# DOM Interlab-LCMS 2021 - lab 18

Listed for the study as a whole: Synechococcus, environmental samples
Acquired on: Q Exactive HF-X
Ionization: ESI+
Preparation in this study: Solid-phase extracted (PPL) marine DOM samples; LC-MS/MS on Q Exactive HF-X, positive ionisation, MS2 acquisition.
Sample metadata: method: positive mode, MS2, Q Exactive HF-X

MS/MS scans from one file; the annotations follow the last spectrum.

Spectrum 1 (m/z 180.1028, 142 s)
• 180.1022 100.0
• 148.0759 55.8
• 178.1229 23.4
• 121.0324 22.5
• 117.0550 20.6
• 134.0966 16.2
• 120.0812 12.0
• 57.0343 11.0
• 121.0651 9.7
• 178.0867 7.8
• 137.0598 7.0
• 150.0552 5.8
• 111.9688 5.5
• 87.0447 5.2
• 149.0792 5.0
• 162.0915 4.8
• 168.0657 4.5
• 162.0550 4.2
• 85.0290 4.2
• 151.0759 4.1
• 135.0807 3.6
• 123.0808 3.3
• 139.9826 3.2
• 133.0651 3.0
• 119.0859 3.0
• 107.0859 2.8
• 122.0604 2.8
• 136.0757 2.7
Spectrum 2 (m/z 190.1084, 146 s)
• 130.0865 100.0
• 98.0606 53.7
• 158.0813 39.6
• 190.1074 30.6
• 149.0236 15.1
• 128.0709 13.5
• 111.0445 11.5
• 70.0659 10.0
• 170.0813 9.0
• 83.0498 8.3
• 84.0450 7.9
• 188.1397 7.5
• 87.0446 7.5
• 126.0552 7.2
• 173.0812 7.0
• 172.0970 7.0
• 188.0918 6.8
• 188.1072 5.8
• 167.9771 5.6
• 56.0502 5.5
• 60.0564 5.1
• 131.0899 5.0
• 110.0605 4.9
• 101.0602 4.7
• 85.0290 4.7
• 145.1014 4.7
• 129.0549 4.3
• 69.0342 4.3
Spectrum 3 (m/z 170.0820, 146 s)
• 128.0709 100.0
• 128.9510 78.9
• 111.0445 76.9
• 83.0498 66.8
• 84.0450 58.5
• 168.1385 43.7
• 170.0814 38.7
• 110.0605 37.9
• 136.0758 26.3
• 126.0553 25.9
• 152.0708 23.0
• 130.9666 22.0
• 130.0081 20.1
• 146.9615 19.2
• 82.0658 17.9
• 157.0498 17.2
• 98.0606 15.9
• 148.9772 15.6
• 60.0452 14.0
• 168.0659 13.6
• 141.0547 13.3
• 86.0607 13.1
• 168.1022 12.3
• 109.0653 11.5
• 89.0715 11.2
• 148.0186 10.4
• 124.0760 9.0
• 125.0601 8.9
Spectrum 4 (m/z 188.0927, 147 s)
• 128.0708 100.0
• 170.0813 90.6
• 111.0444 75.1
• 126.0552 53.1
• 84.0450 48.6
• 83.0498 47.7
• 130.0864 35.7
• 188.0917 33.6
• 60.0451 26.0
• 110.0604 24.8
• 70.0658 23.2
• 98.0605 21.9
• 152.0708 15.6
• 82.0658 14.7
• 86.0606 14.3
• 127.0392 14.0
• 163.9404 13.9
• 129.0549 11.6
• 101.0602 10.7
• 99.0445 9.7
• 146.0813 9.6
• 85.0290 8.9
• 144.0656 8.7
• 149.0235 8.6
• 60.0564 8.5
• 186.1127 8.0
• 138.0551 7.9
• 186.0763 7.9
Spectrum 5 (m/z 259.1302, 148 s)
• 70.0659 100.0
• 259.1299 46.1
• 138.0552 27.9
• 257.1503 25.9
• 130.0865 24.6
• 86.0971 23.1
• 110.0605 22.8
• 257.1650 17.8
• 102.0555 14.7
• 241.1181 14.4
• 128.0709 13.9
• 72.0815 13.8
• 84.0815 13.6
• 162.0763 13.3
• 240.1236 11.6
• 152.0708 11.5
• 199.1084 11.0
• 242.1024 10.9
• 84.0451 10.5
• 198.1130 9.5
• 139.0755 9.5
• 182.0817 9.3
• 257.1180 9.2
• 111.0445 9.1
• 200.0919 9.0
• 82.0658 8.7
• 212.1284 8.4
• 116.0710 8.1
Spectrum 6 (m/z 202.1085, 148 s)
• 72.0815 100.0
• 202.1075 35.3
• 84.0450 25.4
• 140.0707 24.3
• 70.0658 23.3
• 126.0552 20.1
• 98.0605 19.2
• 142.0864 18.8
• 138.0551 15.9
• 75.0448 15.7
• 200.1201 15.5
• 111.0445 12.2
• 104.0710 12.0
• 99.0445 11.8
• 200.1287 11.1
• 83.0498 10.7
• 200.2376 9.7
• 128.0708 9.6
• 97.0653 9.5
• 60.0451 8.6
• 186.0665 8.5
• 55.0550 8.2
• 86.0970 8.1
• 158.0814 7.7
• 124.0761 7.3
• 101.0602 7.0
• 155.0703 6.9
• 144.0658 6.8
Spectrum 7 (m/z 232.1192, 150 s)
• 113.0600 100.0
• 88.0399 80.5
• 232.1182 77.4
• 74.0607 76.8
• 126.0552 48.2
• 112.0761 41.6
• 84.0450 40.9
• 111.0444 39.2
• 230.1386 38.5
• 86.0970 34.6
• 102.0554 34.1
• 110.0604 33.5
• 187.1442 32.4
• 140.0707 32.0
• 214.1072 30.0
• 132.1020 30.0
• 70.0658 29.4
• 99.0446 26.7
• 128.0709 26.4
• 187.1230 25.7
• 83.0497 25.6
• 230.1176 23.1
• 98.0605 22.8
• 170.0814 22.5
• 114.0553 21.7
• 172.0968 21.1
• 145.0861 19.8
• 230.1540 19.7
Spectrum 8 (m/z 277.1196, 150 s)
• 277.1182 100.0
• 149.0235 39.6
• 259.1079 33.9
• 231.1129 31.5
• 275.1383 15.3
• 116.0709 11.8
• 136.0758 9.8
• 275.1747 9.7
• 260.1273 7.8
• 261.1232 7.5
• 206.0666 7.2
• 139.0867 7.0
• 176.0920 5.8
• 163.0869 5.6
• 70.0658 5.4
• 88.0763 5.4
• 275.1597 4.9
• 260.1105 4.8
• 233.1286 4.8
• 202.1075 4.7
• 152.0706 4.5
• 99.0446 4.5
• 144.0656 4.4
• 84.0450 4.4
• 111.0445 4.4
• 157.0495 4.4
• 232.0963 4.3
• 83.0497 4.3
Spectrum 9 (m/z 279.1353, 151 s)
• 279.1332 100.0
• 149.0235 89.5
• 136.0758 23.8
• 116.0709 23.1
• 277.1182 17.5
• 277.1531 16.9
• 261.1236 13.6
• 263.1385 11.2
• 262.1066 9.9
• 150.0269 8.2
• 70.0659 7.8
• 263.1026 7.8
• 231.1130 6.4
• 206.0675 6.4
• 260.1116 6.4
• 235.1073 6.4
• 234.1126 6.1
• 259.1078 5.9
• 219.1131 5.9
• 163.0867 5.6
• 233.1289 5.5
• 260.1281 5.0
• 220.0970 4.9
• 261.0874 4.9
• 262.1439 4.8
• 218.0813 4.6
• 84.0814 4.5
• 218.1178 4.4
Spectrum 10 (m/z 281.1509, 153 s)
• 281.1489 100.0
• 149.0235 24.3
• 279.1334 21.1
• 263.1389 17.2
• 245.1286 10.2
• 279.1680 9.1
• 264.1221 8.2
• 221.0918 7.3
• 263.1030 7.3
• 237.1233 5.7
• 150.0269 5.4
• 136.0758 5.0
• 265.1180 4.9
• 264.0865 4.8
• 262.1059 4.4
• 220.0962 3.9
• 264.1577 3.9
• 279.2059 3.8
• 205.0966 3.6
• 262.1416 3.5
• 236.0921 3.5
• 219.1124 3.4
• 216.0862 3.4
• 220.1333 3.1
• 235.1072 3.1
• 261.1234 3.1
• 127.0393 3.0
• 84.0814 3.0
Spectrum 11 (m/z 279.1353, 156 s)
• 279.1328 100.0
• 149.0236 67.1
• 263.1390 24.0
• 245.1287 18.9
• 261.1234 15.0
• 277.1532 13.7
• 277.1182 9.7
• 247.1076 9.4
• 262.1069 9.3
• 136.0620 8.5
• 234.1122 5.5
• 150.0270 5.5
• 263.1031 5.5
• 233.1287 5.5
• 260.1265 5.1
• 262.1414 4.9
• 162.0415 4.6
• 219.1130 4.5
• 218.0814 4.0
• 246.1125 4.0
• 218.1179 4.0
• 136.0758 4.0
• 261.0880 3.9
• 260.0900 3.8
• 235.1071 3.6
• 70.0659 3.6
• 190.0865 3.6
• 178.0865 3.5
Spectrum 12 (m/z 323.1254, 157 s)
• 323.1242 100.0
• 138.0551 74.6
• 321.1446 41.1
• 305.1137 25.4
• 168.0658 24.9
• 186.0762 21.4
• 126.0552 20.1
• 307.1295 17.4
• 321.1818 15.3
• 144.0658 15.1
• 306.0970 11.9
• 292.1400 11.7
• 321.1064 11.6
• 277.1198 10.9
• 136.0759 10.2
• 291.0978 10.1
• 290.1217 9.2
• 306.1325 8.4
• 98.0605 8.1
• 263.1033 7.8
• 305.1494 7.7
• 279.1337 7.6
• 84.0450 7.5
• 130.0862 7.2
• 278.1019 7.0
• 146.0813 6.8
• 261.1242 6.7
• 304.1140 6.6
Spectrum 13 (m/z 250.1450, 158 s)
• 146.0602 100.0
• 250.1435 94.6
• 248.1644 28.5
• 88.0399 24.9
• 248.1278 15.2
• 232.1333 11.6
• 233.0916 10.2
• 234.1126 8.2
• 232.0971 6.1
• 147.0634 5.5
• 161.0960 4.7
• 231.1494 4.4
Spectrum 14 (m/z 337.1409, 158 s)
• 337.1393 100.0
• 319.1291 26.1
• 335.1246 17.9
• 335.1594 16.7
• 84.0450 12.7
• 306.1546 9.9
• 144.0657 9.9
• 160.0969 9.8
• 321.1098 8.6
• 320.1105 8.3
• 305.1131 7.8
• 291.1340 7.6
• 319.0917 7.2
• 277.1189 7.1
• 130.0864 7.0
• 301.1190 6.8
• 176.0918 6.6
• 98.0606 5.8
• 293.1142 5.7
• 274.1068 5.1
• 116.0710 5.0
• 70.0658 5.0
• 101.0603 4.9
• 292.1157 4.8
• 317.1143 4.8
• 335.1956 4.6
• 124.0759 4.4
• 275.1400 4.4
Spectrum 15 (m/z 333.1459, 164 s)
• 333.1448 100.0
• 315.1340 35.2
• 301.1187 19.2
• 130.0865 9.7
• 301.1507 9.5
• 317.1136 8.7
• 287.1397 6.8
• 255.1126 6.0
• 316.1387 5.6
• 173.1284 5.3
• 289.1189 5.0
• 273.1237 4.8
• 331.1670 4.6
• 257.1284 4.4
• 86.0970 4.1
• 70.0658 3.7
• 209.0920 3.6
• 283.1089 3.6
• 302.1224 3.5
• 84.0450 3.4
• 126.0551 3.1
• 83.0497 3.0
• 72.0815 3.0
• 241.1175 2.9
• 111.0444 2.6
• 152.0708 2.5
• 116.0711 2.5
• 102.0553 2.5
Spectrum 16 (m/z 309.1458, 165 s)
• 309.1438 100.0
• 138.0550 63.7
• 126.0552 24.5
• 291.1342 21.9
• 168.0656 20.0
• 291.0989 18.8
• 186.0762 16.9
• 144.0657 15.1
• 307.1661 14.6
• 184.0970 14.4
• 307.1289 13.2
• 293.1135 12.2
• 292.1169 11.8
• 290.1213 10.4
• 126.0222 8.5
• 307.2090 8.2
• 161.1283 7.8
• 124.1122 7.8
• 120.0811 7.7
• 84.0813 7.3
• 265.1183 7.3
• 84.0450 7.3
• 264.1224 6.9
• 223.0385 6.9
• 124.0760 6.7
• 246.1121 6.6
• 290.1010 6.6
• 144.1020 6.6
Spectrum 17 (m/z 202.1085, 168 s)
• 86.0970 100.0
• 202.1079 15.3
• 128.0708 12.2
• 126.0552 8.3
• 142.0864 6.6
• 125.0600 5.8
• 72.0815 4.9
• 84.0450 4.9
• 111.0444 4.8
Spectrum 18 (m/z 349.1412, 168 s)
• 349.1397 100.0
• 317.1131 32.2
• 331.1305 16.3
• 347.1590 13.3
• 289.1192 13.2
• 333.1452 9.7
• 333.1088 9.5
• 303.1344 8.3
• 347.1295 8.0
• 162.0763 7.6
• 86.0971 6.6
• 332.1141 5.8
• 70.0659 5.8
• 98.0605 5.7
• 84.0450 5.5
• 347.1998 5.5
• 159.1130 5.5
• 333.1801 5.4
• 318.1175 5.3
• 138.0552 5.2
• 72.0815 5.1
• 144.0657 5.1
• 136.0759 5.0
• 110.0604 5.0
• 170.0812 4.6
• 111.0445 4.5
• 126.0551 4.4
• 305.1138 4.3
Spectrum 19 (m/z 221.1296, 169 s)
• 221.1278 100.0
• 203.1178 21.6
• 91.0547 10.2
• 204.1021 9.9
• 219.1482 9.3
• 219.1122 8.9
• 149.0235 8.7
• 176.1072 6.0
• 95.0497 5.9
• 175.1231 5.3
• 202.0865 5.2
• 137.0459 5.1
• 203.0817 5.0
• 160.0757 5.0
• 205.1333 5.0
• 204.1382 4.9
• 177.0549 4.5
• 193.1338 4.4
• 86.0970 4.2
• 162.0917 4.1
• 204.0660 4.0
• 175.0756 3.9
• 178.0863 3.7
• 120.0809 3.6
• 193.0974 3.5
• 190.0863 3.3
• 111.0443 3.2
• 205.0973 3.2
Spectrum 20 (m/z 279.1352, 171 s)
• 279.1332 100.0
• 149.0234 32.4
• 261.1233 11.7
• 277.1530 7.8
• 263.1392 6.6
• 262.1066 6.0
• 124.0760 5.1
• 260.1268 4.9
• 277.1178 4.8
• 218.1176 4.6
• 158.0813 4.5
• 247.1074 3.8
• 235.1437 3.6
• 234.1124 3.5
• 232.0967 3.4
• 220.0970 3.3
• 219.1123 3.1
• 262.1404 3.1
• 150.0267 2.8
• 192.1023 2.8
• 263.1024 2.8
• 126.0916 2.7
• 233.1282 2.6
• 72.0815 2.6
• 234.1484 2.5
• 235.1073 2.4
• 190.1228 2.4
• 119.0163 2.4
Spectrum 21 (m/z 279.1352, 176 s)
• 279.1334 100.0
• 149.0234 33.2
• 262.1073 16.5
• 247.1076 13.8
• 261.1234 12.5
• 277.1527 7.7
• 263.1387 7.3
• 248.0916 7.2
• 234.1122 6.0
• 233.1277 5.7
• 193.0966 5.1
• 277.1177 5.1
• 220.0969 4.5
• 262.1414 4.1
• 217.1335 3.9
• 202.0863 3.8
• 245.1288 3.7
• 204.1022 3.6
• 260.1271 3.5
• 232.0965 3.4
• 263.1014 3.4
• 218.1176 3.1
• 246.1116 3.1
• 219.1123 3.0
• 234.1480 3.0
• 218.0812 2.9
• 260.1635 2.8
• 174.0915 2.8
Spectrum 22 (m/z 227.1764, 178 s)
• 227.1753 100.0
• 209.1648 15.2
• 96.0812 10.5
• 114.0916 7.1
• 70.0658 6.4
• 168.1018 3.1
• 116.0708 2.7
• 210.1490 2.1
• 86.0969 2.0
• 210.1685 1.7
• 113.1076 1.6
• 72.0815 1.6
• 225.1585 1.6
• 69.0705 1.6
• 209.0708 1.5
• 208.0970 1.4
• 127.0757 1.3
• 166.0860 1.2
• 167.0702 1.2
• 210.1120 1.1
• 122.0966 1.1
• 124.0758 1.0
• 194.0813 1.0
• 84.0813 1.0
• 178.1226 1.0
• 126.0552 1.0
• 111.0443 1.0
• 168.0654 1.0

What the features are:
1 (180.1028): Composition C10H14NO2+; not identified further.
Peaks: 57.0343 = C3H5O+; 85.0290 = C4H5O2+; 87.0447 = C4H7O2+; 107.0859 = C8H11+; 119.0859 = C9H11+; 120.0812 = C8H10N+; 121.0651 = C8H9O+; 122.0604 = C7H8NO+; 123.0808 = C8H11O+; 133.0651 = C9H9O+; 134.0966 = C9H12N+; 135.0807 = C9H11O+; 136.0757 = C8H10NO+; 137.0598 = C8H9O2+; 148.0759 = C9H10NO+; 150.0552 = C8H8NO2+; 151.0759 = C9H11O2+; 162.0915 = C10H12NO+; 180.1022 = C10H14NO2+ (precursor)
2 (190.1084): Composition C8H16NO4+; not identified further.
Peaks: 56.0502 = C3H6N+; 69.0342 = C4H5O+; 70.0659 = C4H8N+; 83.0498 = C5H7O+; 84.0450 = C4H6NO+; 85.0290 = C4H5O2+; 87.0446 = C4H7O2+; 98.0606 = C5H8NO+; 101.0602 = C5H9O2+; 110.0605 = C6H8NO+; 111.0445 = C6H7O2+; 126.0552 = C6H8NO2+; 128.0709 = C6H10NO2+; 129.0549 = C6H9O3+; 130.0865 = C6H12NO2+; 158.0813 = C7H12NO3+; 172.0970 = C8H14NO3+; 173.0812 = C8H13O4+; 190.1074 = C8H16NO4+ (precursor)
3 (170.0820): Composition C8H12NO3+; not identified further.
Peaks: 60.0452 = C2H6NO+; 82.0658 = C5H8N+; 83.0498 = C5H7O+; 84.0450 = C4H6NO+; 86.0607 = C4H8NO+; 98.0606 = C5H8NO+; 109.0653 = C7H9O+; 110.0605 = C6H8NO+; 111.0445 = C6H7O2+; 124.0760 = C7H10NO+; 125.0601 = C7H9O2+; 126.0553 = C6H8NO2+; 128.0709 = C6H10NO2+; 141.0547 = C7H9O3+; 152.0708 = C8H10NO2+; 170.0814 = C8H12NO3+ (precursor)
4 (188.0927): Composition C8H14NO4+; not identified further.
Peaks: 60.0451 = C2H6NO+; 70.0658 = C4H8N+; 82.0658 = C5H8N+; 83.0498 = C5H7O+; 84.0450 = C4H6NO+; 85.0290 = C4H5O2+; 86.0606 = C4H8NO+; 98.0605 = C5H8NO+; 99.0445 = C5H7O2+; 101.0602 = C5H9O2+; 110.0604 = C6H8NO+; 111.0444 = C6H7O2+; 126.0552 = C6H8NO2+; 127.0392 = C6H7O3+; 128.0708 = C6H10NO2+; 129.0549 = C6H9O3+; 130.0864 = C6H12NO2+; 138.0551 = C7H8NO2+; 144.0656 = C6H10NO3+; 146.0813 = C6H12NO3+; 152.0708 = C8H10NO2+; 170.0813 = C8H12NO3+; 188.0917 = C8H14NO4+ (precursor)
5 (259.1302): Ion C11H19N2O5+, likely [M+H]+ of C11H18N2O5; structure open.
Peaks: 70.0659 = C4H8N+; 72.0815 = C4H10N+; 82.0658 = C5H8N+; 84.0451 = C4H6NO+; 84.0815 = C5H10N+; 86.0971 = C5H12N+; 102.0555 = C4H8NO2+; 110.0605 = C6H8NO+; 111.0445 = C6H7O2+; 116.0710 = C5H10NO2+; 128.0709 = C6H10NO2+; 130.0865 = C6H12NO2+; 138.0552 = C7H8NO2+; 139.0755 = C8H11O2+; 152.0708 = C8H10NO2+; 162.0763 = C6H12NO4+; 182.0817 = C9H12NO3+; 198.1130 = C10H16NO3+; 199.1084 = C9H15N2O3+; 200.0919 = C9H14NO4+; 241.1181 = C11H17N2O4+; 242.1024 = C11H16NO5+; 259.1299 = C11H19N2O5+ (precursor)
6 (202.1085): Composition C9H16NO4+; not identified further.
Peaks: 55.0550 = C4H7+; 60.0451 = C2H6NO+; 70.0658 = C4H8N+; 72.0815 = C4H10N+; 75.0448 = C3H7O2+; 83.0498 = C5H7O+; 84.0450 = C4H6NO+; 86.0970 = C5H12N+; 97.0653 = C6H9O+; 98.0605 = C5H8NO+; 99.0445 = C5H7O2+; 101.0602 = C5H9O2+; 104.0710 = C4H10NO2+; 111.0445 = C6H7O2+; 124.0761 = C7H10NO+; 126.0552 = C6H8NO2+; 128.0708 = C6H10NO2+; 138.0551 = C7H8NO2+; 140.0707 = C7H10NO2+; 142.0864 = C7H12NO2+; 144.0658 = C6H10NO3+; 155.0703 = C8H11O3+; 158.0814 = C7H12NO3+; 202.1075 = C9H16NO4+ (precursor)
7 (232.1192): Ion C10H18NO5+, likely [M+H]+ of C10H17NO5; structure open.
Peaks: 70.0658 = C4H8N+; 74.0607 = C3H8NO+; 83.0497 = C5H7O+; 84.0450 = C4H6NO+; 86.0970 = C5H12N+; 88.0399 = C3H6NO2+; 98.0605 = C5H8NO+; 99.0446 = C5H7O2+; 102.0554 = C4H8NO2+; 110.0604 = C6H8NO+; 111.0444 = C6H7O2+; 112.0761 = C6H10NO+; 113.0600 = C6H9O2+; 114.0553 = C5H8NO2+; 126.0552 = C6H8NO2+; 128.0709 = C6H10NO2+; 132.1020 = C6H14NO2+; 140.0707 = C7H10NO2+; 145.0861 = C7H13O3+; 170.0814 = C8H12NO3+; 172.0968 = C8H14NO3+; 214.1072 = C10H16NO4+; 232.1182 = C10H18NO5+ (precursor)
8 (277.1196): Composition C14H17N2O4+; not identified further.
Peaks: 70.0658 = C4H8N+; 83.0497 = C5H7O+; 84.0450 = C4H6NO+; 88.0763 = C4H10NO+; 99.0446 = C5H7O2+; 111.0445 = C6H7O2+; 116.0709 = C5H10NO2+; 136.0758 = C8H10NO+; 139.0867 = C7H11N2O+; 144.0656 = C6H10NO3+; 149.0235 = C8H5O3+; 152.0706 = C8H10NO2+; 157.0495 = C7H9O4+; 163.0869 = C9H11N2O+; 231.1129 = C13H15N2O2+; 232.0963 = C13H14NO3+; 233.1286 = C13H17N2O2+; 259.1079 = C14H15N2O3+; 277.1182 = C14H17N2O4+ (precursor)
9 (279.1353): Composition C14H19N2O4+; not identified further.
Peaks: 70.0659 = C4H8N+; 84.0814 = C5H10N+; 116.0709 = C5H10NO2+; 136.0758 = C8H10NO+; 149.0235 = C8H5O3+; 163.0867 = C9H11N2O+; 218.0813 = C12H12NO3+; 218.1178 = C13H16NO2+; 219.1131 = C12H15N2O2+; 220.0970 = C12H14NO3+; 231.1130 = C13H15N2O2+; 233.1289 = C13H17N2O2+; 234.1126 = C13H16NO3+; 235.1073 = C12H15N2O3+; 261.1236 = C14H17N2O3+; 262.1066 = C14H16NO4+; 263.1026 = C13H15N2O4+; 279.1332 = C14H19N2O4+ (precursor)
10 (281.1509): Composition C14H21N2O4+; not identified further.
Peaks: 84.0814 = C5H10N+; 127.0393 = C6H7O3+; 136.0758 = C8H10NO+; 149.0235 = C8H5O3+; 205.0966 = C11H13N2O2+; 219.1124 = C12H15N2O2+; 220.0962 = C12H14NO3+; 220.1333 = C13H18NO2+; 221.0918 = C11H13N2O3+; 235.1072 = C12H15N2O3+; 236.0921 = C12H14NO4+; 237.1233 = C12H17N2O3+; 245.1286 = C14H17N2O2+; 263.1389 = C14H19N2O3+; 264.1221 = C14H18NO4+; 265.1180 = C13H17N2O4+; 281.1489 = C14H21N2O4+ (precursor)
11 (279.1353): Composition C14H19N2O4+; not identified further.
Peaks: 70.0659 = C4H8N+; 136.0758 = C8H10NO+; 149.0236 = C8H5O3+; 178.0865 = C10H12NO2+; 190.0865 = C11H12NO2+; 218.0814 = C12H12NO3+; 218.1179 = C13H16NO2+; 219.1130 = C12H15N2O2+; 233.1287 = C13H17N2O2+; 234.1122 = C13H16NO3+; 235.1071 = C12H15N2O3+; 247.1076 = C13H15N2O3+; 261.1234 = C14H17N2O3+; 262.1069 = C14H16NO4+; 263.1031 = C13H15N2O4+; 279.1328 = C14H19N2O4+ (precursor)
12 (323.1254): Composition C15H19N2O6+; not identified further.
Peaks: 84.0450 = C4H6NO+; 98.0605 = C5H8NO+; 126.0552 = C6H8NO2+; 130.0862 = C6H12NO2+; 136.0759 = C8H10NO+; 138.0551 = C7H8NO2+; 144.0658 = C6H10NO3+; 146.0813 = C6H12NO3+; 168.0658 = C8H10NO3+; 186.0762 = C8H12NO4+; 261.1242 = C14H17N2O3+; 263.1033 = C13H15N2O4+; 277.1198 = C14H17N2O4+; 278.1019 = C14H16NO5+; 279.1337 = C14H19N2O4+; 291.0978 = C14H15N2O5+; 305.1137 = C15H17N2O5+; 306.0970 = C15H16NO6+; 323.1242 = C15H19N2O6+ (precursor)
13 (250.1450): Composition C14H20NO3+; not identified further.
Peaks: 88.0399 = C3H6NO2+; 146.0602 = C9H8NO+; 161.0960 = C11H13O+; 232.1333 = C14H18NO2+; 234.1126 = C13H16NO3+; 250.1435 = C14H20NO3+ (precursor)
14 (337.1409): Composition C16H21N2O6+; not identified further.
Peaks: 70.0658 = C4H8N+; 84.0450 = C4H6NO+; 98.0606 = C5H8NO+; 101.0603 = C5H9O2+; 116.0710 = C5H10NO2+; 124.0759 = C7H10NO+; 130.0864 = C6H12NO2+; 144.0657 = C6H10NO3+; 160.0969 = C7H14NO3+; 176.0918 = C7H14NO4+; 274.1068 = C15H16NO4+; 275.1400 = C15H19N2O3+; 277.1189 = C14H17N2O4+; 291.1340 = C15H19N2O4+; 293.1142 = C14H17N2O5+; 301.1190 = C16H17N2O4+; 305.1131 = C15H17N2O5+; 319.1291 = C16H19N2O5+; 321.1098 = C15H17N2O6+; 337.1393 = C16H21N2O6+ (precursor)
15 (333.1459): Composition C17H21N2O5+; not identified further.
Peaks: 70.0658 = C4H8N+; 72.0815 = C4H10N+; 83.0497 = C5H7O+; 84.0450 = C4H6NO+; 86.0970 = C5H12N+; 102.0553 = C4H8NO2+; 111.0444 = C6H7O2+; 116.0711 = C5H10NO2+; 126.0551 = C6H8NO2+; 130.0865 = C6H12NO2+; 152.0708 = C8H10NO2+; 209.0920 = C10H13N2O3+; 241.1175 = C11H17N2O4+; 255.1126 = C15H15N2O2+; 257.1284 = C15H17N2O2+; 273.1237 = C15H17N2O3+; 283.1089 = C16H15N2O3+; 287.1397 = C16H19N2O3+; 289.1189 = C15H17N2O4+; 301.1187 = C16H17N2O4+; 315.1340 = C17H19N2O4+; 317.1136 = C16H17N2O5+; 333.1448 = C17H21N2O5+ (precursor)
16 (309.1458): Composition C15H21N2O5+; not identified further.
Peaks: 84.0450 = C4H6NO+; 84.0813 = C5H10N+; 120.0811 = C8H10N+; 124.0760 = C7H10NO+; 124.1122 = C8H14N+; 126.0552 = C6H8NO2+; 138.0550 = C7H8NO2+; 144.0657 = C6H10NO3+; 144.1020 = C7H14NO2+; 161.1283 = C7H17N2O2+; 168.0656 = C8H10NO3+; 184.0970 = C9H14NO3+; 186.0762 = C8H12NO4+; 246.1121 = C14H16NO3+; 264.1224 = C14H18NO4+; 265.1183 = C13H17N2O4+; 291.1342 = C15H19N2O4+; 292.1169 = C15H18NO5+; 293.1135 = C14H17N2O5+; 309.1438 = C15H21N2O5+ (precursor)
17 (202.1085): Composition C9H16NO4+; not identified further.
Peaks: 72.0815 = C4H10N+; 84.0450 = C4H6NO+; 86.0970 = C5H12N+; 111.0444 = C6H7O2+; 125.0600 = C7H9O2+; 126.0552 = C6H8NO2+; 128.0708 = C6H10NO2+; 142.0864 = C7H12NO2+; 202.1079 = C9H16NO4+ (precursor)
18 (349.1412): Composition C17H21N2O6+; not identified further.
Peaks: 70.0659 = C4H8N+; 72.0815 = C4H10N+; 84.0450 = C4H6NO+; 86.0971 = C5H12N+; 98.0605 = C5H8NO+; 110.0604 = C6H8NO+; 111.0445 = C6H7O2+; 126.0551 = C6H8NO2+; 136.0759 = C8H10NO+; 138.0552 = C7H8NO2+; 144.0657 = C6H10NO3+; 159.1130 = C7H15N2O2+; 162.0763 = C6H12NO4+; 170.0812 = C8H12NO3+; 289.1192 = C15H17N2O4+; 303.1344 = C16H19N2O4+; 305.1138 = C15H17N2O5+; 317.1131 = C16H17N2O5+; 331.1305 = C17H19N2O5+; 332.1141 = C17H18NO6+; 333.1088 = C16H17N2O6+; 349.1397 = C17H21N2O6+ (precursor)
19 (221.1296): Composition C12H17N2O2+; not identified further.
Peaks: 86.0970 = C5H12N+; 91.0547 = C7H7+; 95.0497 = C6H7O+; 111.0443 = C6H7O2+; 120.0809 = C8H10N+; 160.0757 = C10H10NO+; 162.0917 = C10H12NO+; 175.0756 = C11H11O2+; 175.1231 = C11H15N2+; 176.1072 = C11H14NO+; 178.0863 = C10H12NO2+; 190.0863 = C11H12NO2+; 193.0974 = C10H13N2O2+; 193.1338 = C11H17N2O+; 203.1178 = C12H15N2O+; 204.1021 = C12H14NO2+; 205.0973 = C11H13N2O2+; 221.1278 = C12H17N2O2+ (precursor)
20 (279.1352): Composition C14H19N2O4+; not identified further.
Peaks: 72.0815 = C4H10N+; 124.0760 = C7H10NO+; 126.0916 = C7H12NO+; 149.0234 = C8H5O3+; 158.0813 = C7H12NO3+; 190.1228 = C12H16NO+; 192.1023 = C11H14NO2+; 218.1176 = C13H16NO2+; 219.1123 = C12H15N2O2+; 220.0970 = C12H14NO3+; 232.0967 = C13H14NO3+; 233.1282 = C13H17N2O2+; 234.1124 = C13H16NO3+; 235.1073 = C12H15N2O3+; 235.1437 = C13H19N2O2+; 247.1074 = C13H15N2O3+; 261.1233 = C14H17N2O3+; 262.1066 = C14H16NO4+; 263.1024 = C13H15N2O4+; 279.1332 = C14H19N2O4+ (precursor)
21 (279.1352): Ion formula probably C14H19N2O4+.
Peaks: 149.0234 = C8H5O3+; 174.0915 = C11H12NO+; 193.0966 = C10H13N2O2+; 202.0863 = C12H12NO2+; 204.1022 = C12H14NO2+; 217.1335 = C13H17N2O+; 218.0812 = C12H12NO3+; 218.1176 = C13H16NO2+; 219.1123 = C12H15N2O2+; 220.0969 = C12H14NO3+; 232.0965 = C13H14NO3+; 233.1277 = C13H17N2O2+; 234.1122 = C13H16NO3+; 247.1076 = C13H15N2O3+; 248.0916 = C13H14NO4+; 261.1234 = C14H17N2O3+; 262.1073 = C14H16NO4+; 279.1334 = C14H19N2O4+ (precursor)
22 (227.1764): Composition C12H23N2O2+; not identified further.
Peaks: 69.0705 = C5H9+; 70.0658 = C4H8N+; 72.0815 = C4H10N+; 84.0813 = C5H10N+; 86.0969 = C5H12N+; 96.0812 = C6H10N+; 111.0443 = C6H7O2+; 113.1076 = C6H13N2+; 114.0916 = C6H12NO+; 116.0708 = C5H10NO2+; 122.0966 = C8H12N+; 124.0758 = C7H10NO+; 126.0552 = C6H8NO2+; 127.0757 = C7H11O2+; 168.1018 = C9H14NO2+; 178.1226 = C11H16NO+; 209.1648 = C12H21N2O+; 210.1490 = C12H20NO2+; 227.1753 = C12H23N2O2+ (precursor)
